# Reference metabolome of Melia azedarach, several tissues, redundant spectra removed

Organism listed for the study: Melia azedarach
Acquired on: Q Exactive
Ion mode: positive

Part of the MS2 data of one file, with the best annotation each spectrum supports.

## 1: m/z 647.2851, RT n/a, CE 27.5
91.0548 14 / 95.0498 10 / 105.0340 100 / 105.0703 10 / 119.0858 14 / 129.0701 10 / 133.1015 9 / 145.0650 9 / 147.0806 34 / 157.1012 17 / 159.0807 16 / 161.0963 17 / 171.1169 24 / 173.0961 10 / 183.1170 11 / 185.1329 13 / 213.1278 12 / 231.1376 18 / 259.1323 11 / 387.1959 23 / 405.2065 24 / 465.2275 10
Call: Ion C37H43O10+, likely [M+H]+ of C37H42O10; structure open. Likely class: Prenol lipids. Confidence 0.83.

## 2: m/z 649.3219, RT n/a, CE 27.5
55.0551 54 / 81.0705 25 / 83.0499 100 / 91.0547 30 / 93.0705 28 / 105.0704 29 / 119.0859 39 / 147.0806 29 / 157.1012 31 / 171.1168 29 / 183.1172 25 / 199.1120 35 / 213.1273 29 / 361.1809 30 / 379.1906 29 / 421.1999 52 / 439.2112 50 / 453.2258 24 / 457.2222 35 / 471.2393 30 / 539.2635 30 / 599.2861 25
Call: Ion C34H49O12+, likely [M+H]+ of C34H48O12; structure open. Confidence 0.98.

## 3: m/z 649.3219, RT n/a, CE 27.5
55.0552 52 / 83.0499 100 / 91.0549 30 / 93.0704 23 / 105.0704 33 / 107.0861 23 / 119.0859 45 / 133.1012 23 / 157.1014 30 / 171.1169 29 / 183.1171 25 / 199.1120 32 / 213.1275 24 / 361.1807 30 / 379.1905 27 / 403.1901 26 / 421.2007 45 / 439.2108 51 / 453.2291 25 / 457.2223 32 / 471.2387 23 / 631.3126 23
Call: Ion C34H49O12+, likely [M+H]+ of C34H48O12; structure open. Confidence 0.98.

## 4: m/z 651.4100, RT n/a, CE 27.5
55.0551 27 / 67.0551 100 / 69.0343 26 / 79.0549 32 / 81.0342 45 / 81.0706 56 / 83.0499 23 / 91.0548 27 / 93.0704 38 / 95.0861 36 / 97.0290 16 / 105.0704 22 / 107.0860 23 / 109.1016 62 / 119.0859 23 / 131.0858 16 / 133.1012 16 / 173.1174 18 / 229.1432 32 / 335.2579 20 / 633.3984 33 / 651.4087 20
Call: The ion is C36H59O10+. Confidence 0.99.

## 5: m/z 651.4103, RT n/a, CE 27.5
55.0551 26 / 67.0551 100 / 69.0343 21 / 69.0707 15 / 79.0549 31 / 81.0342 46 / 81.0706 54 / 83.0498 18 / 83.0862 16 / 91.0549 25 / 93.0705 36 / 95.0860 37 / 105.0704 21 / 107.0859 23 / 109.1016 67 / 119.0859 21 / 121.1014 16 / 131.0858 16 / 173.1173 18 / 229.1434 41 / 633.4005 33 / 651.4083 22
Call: The ion is C36H59O10+. Confidence 0.99.

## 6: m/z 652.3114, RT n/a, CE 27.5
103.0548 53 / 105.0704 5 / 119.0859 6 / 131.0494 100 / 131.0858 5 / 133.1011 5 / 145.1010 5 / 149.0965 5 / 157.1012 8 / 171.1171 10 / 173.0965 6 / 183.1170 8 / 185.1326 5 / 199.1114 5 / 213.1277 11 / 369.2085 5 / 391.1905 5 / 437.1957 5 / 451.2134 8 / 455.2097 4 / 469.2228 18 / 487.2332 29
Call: Ion C36H46NO10+, likely [M+NH4]+ of C36H42O10; structure open. Likely class: Prenol lipids. Confidence 0.98.
Possible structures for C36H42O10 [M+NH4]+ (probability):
COC(=O)CC1C2(C)C3=C(C)C(C4=CC(=O)OC4O)CC3OC2C2OCC3(C)C(O)CC(OC(=O)C=Cc4ccccc4)C1(C)C23 0.17
none of these 0.83

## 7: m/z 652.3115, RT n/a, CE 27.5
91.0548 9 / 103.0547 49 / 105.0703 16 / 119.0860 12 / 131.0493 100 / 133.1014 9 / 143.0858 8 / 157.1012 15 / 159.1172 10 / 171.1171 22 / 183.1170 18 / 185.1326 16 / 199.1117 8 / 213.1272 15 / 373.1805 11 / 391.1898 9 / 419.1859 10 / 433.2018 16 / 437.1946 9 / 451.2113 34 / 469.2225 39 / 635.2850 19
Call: Ion C36H46NO10+, likely [M+NH4]+ of C36H42O10; structure open. Likely class: Prenol lipids. Confidence 0.98.
Possible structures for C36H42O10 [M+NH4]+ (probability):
COC(=O)CC1C2(C)C3=C(C)C(C4=CC(=O)OC4O)CC3OC2C2OCC3(C)C(O)CC(OC(=O)C=Cc4ccccc4)C1(C)C23 0.17
none of these 0.83

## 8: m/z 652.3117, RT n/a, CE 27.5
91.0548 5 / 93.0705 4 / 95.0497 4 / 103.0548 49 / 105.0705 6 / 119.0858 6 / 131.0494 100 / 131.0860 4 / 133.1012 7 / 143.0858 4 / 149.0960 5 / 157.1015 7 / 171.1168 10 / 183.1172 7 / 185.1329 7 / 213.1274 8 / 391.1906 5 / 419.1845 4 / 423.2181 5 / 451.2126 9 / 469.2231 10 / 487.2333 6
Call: Ion C36H46NO10+, likely [M+NH4]+ of C36H42O10; structure open. Likely class: Prenol lipids. Confidence 0.99.
Possible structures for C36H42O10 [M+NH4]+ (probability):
COC(=O)CC1C2(C)C3=C(C)C(C4=CC(=O)OC4O)CC3OC2C2OCC3(C)C(O)CC(OC(=O)C=Cc4ccccc4)C1(C)C23 0.17
none of these 0.83

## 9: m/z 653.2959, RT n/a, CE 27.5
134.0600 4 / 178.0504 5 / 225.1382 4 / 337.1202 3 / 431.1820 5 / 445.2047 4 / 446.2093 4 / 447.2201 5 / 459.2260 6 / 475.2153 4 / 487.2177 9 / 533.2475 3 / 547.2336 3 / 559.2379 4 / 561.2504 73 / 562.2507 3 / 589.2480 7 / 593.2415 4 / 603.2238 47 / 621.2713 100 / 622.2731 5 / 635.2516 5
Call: Ion C37H41N4O7+, likely [M+H]+ of C37H40N4O7; structure open. Likely class: Tetrapyrroles and derivatives. Confidence 0.94.
Possible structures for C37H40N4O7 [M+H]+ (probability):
C=Cc1c2[nH]c(c1C)C=C1N=C(C(=C(O)C(=O)OC)C3=NC(=CC4=NC(=C2)C(C)=C4CC)C(C)=C3C(=O)OC)C(CCC(=O)OC)C1C 0.14
C=Cc1c(C)c2cc3nc(c4c5nc(cc6[nH]c(cc1[nH]2)c(C)c6CC)C(C)=C5C(=O)OC4(OC)C(=O)OC)C(CCC(=O)OC)C3C 0.08
none of these 0.78

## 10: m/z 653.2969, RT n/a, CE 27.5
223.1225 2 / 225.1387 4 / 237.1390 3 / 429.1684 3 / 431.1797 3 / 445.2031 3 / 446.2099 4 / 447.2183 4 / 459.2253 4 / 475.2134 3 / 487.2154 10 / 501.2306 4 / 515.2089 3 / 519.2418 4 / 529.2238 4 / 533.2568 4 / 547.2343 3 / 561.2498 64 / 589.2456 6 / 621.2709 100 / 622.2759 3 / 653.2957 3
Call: Ion C37H41N4O7+, likely [M+H]+ of C37H40N4O7; structure open. Confidence 0.97.
Possible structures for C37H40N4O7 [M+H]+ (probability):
C=Cc1c2[nH]c(c1C)C=C1N=C(C(=C(O)C(=O)OC)C3=NC(=CC4=NC(=C2)C(C)=C4CC)C(C)=C3C(=O)OC)C(CCC(=O)OC)C1C 0.14
C=Cc1c(C)c2cc3nc(c4c5nc(cc6[nH]c(cc1[nH]2)c(C)c6CC)C(C)=C5C(=O)OC4(OC)C(=O)OC)C(CCC(=O)OC)C3C 0.08
none of these 0.78

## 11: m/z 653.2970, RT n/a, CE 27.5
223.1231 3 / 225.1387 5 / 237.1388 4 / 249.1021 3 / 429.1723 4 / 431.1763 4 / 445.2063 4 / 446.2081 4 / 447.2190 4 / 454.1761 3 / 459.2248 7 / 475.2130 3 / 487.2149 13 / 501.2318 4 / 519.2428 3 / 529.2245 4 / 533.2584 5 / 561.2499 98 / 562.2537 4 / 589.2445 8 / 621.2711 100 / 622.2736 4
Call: Ion C37H41N4O7+, likely [M+H]+ of C37H40N4O7; structure open. Likely class: Tetrapyrroles and derivatives. Confidence 0.97.
Possible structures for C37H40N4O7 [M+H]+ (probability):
C=Cc1c2[nH]c(c1C)C=C1N=C(C(=C(O)C(=O)OC)C3=NC(=CC4=NC(=C2)C(C)=C4CC)C(C)=C3C(=O)OC)C(CCC(=O)OC)C1C 0.14
C=Cc1c(C)c2cc3nc(c4c5nc(cc6[nH]c(cc1[nH]2)c(C)c6CC)C(C)=C5C(=O)OC4(OC)C(=O)OC)C(CCC(=O)OC)C3C 0.08
none of these 0.78

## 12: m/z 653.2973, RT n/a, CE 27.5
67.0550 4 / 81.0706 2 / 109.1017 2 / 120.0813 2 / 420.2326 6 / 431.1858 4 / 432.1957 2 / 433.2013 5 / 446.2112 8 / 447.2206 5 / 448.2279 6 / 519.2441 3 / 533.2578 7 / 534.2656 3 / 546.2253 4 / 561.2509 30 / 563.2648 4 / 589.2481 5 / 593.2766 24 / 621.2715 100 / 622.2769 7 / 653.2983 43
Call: Ion C37H41N4O7+, likely [M+H]+ of C37H40N4O7; structure open. Confidence 0.97.
Possible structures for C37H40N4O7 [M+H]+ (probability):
C=Cc1c2[nH]c(c1C)C=C1N=C(C(=C(O)C(=O)OC)C3=NC(=CC4=NC(=C2)C(C)=C4CC)C(C)=C3C(=O)OC)C(CCC(=O)OC)C1C 0.11
C=Cc1c(C)c2cc3nc(c4c5nc(cc6[nH]c(cc1[nH]2)c(C)c6CC)C(C)=C5C(=O)OC4(OC)C(=O)OC)C(CCC(=O)OC)C3C 0.05
C=CC1=C(C)C2=NC1=Cc1[nH]c(c(CC)c1C)C=C1N=C(C(C(=O)OC)=C1C)C(C(=O)OC)=C1N=C(C2=CO)C(C)C1CCC(=O)OC 0.03
none of these 0.81

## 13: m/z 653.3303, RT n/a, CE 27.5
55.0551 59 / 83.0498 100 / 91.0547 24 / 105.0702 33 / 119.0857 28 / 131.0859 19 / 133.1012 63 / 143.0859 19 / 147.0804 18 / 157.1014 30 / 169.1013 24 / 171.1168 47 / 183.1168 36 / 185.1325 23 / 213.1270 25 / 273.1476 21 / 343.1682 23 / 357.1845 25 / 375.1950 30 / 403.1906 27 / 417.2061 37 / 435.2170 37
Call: The ion is C37H49O10+. Confidence 0.97.

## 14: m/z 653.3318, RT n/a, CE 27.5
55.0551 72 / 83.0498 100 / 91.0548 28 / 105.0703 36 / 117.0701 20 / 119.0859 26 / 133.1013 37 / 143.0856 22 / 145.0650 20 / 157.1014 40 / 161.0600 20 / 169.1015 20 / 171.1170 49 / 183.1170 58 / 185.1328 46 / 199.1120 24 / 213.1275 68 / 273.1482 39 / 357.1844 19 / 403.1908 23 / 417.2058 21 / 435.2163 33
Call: The ion is C37H49O10+. Confidence 0.97.

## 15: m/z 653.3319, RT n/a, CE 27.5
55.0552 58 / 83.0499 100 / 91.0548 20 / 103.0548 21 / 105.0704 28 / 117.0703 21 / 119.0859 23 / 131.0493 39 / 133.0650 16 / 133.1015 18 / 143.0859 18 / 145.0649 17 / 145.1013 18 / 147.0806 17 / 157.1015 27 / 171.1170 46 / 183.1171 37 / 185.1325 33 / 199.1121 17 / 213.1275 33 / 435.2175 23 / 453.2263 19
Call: The ion is C37H49O10+. Confidence 0.97.

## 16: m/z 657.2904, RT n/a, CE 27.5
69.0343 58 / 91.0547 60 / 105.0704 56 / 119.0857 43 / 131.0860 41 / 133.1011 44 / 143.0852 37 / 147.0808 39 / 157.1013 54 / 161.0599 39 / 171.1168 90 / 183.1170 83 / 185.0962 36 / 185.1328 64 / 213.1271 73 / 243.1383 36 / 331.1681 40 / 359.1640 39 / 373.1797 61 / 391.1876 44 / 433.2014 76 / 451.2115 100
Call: The ion is C35H45O12+. Confidence 1.00.

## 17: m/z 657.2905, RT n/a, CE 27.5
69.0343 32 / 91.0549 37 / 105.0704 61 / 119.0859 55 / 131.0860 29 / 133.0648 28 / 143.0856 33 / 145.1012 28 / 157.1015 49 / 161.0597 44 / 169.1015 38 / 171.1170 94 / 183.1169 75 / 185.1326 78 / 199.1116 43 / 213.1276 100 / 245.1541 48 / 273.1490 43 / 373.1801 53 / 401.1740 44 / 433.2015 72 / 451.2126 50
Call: The ion is C35H45O12+. Confidence 1.00.

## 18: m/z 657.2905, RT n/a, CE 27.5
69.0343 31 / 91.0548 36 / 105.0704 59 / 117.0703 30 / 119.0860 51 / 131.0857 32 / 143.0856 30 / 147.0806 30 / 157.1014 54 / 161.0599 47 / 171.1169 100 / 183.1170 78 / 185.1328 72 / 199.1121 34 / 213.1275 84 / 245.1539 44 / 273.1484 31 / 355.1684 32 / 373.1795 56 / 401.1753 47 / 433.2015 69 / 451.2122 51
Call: The ion is C35H45O12+. Confidence 1.00.

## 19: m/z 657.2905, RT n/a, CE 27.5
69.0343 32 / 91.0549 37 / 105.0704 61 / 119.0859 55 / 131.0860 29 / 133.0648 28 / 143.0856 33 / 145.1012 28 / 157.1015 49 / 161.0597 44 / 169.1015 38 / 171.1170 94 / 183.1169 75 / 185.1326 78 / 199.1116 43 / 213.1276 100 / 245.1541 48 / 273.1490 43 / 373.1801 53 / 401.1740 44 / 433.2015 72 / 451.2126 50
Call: The ion is C35H45O12+. Confidence 1.00.

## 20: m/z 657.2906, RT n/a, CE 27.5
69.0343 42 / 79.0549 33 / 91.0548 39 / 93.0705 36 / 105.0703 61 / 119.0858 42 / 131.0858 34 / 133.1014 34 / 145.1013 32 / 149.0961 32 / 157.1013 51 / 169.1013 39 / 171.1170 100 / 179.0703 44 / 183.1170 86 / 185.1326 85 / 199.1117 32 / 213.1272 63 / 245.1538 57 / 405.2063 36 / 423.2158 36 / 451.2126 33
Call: The ion is C35H45O12+. Confidence 1.00.

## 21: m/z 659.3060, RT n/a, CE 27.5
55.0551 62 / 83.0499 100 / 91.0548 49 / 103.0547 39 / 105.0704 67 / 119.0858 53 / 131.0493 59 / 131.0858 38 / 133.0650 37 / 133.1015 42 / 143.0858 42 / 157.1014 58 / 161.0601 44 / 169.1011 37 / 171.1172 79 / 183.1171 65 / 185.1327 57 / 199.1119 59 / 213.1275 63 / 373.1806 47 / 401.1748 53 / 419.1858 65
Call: Ion C35H47O12+, likely [M+H]+ of C35H46O12; structure open. Confidence 0.95.

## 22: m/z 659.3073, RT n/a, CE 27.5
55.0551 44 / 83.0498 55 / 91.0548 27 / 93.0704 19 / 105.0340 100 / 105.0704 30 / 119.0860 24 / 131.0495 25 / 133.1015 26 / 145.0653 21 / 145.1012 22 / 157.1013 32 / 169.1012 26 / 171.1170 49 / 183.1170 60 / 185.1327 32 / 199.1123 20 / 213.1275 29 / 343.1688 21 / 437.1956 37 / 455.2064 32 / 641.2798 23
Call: Ion C35H47O12+, likely [M+H]+ of C35H46O12; structure open. Confidence 0.95.

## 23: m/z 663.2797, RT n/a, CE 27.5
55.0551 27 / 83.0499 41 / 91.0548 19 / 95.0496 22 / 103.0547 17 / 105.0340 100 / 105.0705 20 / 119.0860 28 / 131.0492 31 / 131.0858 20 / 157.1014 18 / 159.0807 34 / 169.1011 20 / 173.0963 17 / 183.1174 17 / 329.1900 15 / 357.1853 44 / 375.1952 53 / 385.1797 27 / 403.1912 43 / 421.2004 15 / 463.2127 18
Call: The ion is C37H43O11+. Likely class: Prenol lipids. Confidence 0.99.

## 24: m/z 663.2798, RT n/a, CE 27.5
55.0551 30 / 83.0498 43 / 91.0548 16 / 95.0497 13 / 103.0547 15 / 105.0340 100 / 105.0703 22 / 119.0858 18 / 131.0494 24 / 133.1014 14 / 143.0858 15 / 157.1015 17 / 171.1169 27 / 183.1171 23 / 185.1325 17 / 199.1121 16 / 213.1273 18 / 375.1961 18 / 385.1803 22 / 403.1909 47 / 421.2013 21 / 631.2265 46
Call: The ion is C37H43O11+. Likely class: Prenol lipids. Confidence 0.99.

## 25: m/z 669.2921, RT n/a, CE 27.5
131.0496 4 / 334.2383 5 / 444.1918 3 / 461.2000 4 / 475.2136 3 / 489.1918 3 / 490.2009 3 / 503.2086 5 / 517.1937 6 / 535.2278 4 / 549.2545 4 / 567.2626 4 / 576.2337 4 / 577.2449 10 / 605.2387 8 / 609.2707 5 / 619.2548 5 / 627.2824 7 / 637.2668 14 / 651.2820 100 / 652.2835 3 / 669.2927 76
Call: Ion C37H41N4O8+, likely [M+H]+ of C37H40N4O8; structure open. Likely class: Tetrapyrroles and derivatives. Confidence 0.93.
